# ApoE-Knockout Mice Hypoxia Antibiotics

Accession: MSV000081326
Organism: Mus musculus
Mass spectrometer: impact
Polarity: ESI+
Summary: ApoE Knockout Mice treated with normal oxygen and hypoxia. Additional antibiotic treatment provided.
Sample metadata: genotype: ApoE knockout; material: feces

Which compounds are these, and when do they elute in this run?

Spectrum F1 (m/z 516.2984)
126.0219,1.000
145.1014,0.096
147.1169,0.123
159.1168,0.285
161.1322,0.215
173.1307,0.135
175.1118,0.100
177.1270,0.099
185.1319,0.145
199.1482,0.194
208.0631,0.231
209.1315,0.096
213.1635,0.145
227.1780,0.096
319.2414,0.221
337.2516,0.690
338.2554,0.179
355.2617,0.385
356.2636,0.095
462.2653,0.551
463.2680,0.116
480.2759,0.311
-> Likely formula C26H45NO7S ([M+H]+, ion C26H46NO7S+). Class: Steroids and steroid derivatives. Retention 127 s.
Ranked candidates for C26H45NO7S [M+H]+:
  taurohyocholic acid, CC(CCC(=O)NCCS(=O)(=O)O)C1CCC2C3C(O)C(O)C4CC(O)CCC4(C)C3CCC12C 0.30
  CC(CCC(=O)NCCS(=O)(=O)O)C1CCC2C3(O)CCC4CC(O)CCC4(C)C3CC(O)C12C 0.05
  CC(CCC(=O)NCCS(=O)(=O)O)C1CCC2C3CC(O)C4CC(O)CCC4(C)C3CC(O)C12C 0.03
  not listed 0.62
Peak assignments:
  480.2759 = C26H42NO5S+
  462.2653 = C26H40NO4S+
  355.2617 = C24H35O2+
  337.2516 = C24H33O+
  319.2414 = C24H31+
  213.1635 = C16H21+
  209.1315 = C16H17+
  208.0631 = C7H14NO4S+
  199.1482 = C15H19+
  185.1319 = C14H17+
  177.1270 = C12H17O+
  175.1118 = C12H15O+
  161.1322 = C12H17+
  159.1168 = C12H15+
  147.1169 = C11H15+
  145.1014 = C11H13+
  126.0219 = C2H8NO3S+

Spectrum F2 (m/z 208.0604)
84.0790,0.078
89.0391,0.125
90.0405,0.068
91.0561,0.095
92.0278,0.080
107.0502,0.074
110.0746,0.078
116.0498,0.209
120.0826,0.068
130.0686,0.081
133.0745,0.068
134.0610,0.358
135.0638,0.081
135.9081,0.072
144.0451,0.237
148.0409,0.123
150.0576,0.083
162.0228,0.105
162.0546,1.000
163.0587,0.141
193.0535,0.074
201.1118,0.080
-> Ion formula C10H10NO4+; adduct and structure open. Retention 105 s.
Ranked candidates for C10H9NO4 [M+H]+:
  JS-1, O=C(O)C1Cc2cc(O)c(O)cc2C=N1 0.05
  2-methyl-5,6-dioxo-1,3-dihydroindole-2-carboxylic acid, CC1(C(=O)O)CC2=CC(=O)C(=O)C=C2N1 0.04
  4-(5-amino-2-hydroxyphenyl)-2-oxobut-3-enoic acid, Nc1ccc(O)c(C=CC(=O)C(=O)O)c1 0.03
  not listed 0.88
Peak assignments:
  162.0546 = C9H8NO2+
  144.0451 = C9H6NO+
  116.0498 = C8H6N+
  89.0391 = C7H5+

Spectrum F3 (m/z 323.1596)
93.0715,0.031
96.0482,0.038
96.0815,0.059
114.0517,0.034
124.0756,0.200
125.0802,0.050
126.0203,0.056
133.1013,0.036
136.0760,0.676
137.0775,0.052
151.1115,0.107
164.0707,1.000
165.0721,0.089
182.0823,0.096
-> Ion formula C16H23N2O5+; adduct and structure open. Retention 118 s.
Peak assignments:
  164.0707 = C9H10NO2+
  151.1115 = C10H15O+
  136.0760 = C8H10NO+
  124.0756 = C7H10NO+
  96.0815 = C6H10N+

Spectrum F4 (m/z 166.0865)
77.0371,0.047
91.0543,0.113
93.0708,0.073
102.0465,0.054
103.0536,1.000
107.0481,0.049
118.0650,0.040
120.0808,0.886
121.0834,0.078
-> Phenylalanine, C9H11NO2, [M+H]+, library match (level 2). SMILES NC(Cc1ccccc1)C(=O)O. Retention 34 s.
Peak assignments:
  120.0808 = C8H10N+ phenylalanine immonium
  103.0536 = C8H7+
  91.0543 = C7H7+ benzyl/tropylium

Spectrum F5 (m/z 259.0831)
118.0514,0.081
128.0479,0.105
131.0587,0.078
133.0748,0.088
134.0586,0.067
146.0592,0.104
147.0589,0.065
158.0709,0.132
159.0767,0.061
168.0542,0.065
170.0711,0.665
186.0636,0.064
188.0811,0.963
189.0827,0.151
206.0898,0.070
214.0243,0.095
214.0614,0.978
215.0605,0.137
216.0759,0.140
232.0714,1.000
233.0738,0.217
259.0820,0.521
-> Likely formula C12H10N4O3 ([M+H]+, ion C12H11N4O3+). Retention 110 s.
Ranked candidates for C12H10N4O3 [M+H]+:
  11-hydroxylumichrome, Cc1cc2nc3[nH]c(=O)[nH]c(=O)c3nc2cc1CO 0.30
  8-(hydroxymethyl)-7-methyl-1H-benzo[g]pteridine-2,4-dione, Cc1cc2nc3c(=O)[nH]c(=O)nc-3[nH]c2cc1CO (in silico) 0.06
  not listed 0.64
Peak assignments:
  259.0820 = C12H11N4O3+ (precursor)
  232.0714 = C11H10N3O3+
  216.0759 = C11H10N3O2+
  214.0614 = C11H8N3O2+
  188.0811 = C10H10N3O+
  170.0711 = C10H8N3+
  158.0709 = C9H8N3+
  146.0592 = C9H8NO+

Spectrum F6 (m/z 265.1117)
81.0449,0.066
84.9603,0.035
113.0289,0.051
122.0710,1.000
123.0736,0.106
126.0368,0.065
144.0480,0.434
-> Thiamine, C12H17N4OS, [M]+, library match (level 2). SMILES C(c1cnc(C)[nH]c1=N)[n+]1csc(CCO)c1C. Compound class: Diazines. Retention 18 s.
Peak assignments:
  144.0480 = C6H10NOS+
  126.0368 = C6H8NS+
  122.0710 = C6H8N3+ (*Cc1cnc(C)[nH]c1=N)
  81.0449 = C4H5N2+

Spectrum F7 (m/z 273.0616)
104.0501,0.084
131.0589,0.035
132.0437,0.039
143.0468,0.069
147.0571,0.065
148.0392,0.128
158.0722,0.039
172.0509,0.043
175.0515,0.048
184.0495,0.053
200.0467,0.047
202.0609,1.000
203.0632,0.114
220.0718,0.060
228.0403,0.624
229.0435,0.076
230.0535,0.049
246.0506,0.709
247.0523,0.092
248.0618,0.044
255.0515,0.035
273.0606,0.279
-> Likely formula C12H8N4O4 ([M+H]+, ion C12H9N4O4+). Class: Pteridines and derivatives. Retention 111 s.
Ranked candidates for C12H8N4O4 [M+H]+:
  10-methyl-2,4-dioxobenzo[g]pteridine-7-carboxylic acid, Cn1c2nc(=O)[nH]c(=O)c-2nc2cc(C(=O)O)ccc21 0.25
  7-methyl-2,4-dioxo-1H-benzo[g]pteridine-8-carboxylic acid, Cc1cc2nc3c(=O)[nH]c(=O)[nH]c3nc2cc1C(=O)O 0.18
  8-methyl-2,4-dioxo-1H-benzo[g]pteridine-7-carboxylic acid, Cc1cc2nc3[nH]c(=O)[nH]c(=O)c3nc2cc1C(=O)O 0.11
  4-(2,6-dioxo-3,5-dihydropurin-8-yl)benzoic acid, O=C1NC(=O)C2N=C(c3ccc(C(=O)O)cc3)N=C2N1 0.05
  not listed 0.41
Peak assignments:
  273.0606 = C12H9N4O4+ (precursor)
  246.0506 = C11H8N3O4+
  228.0403 = C11H6N3O3+
  202.0609 = C10H8N3O2+
  184.0495 = C10H6N3O+
  172.0509 = C9H6N3O+
  148.0392 = C8H6NO2+
  104.0501 = C7H6N+
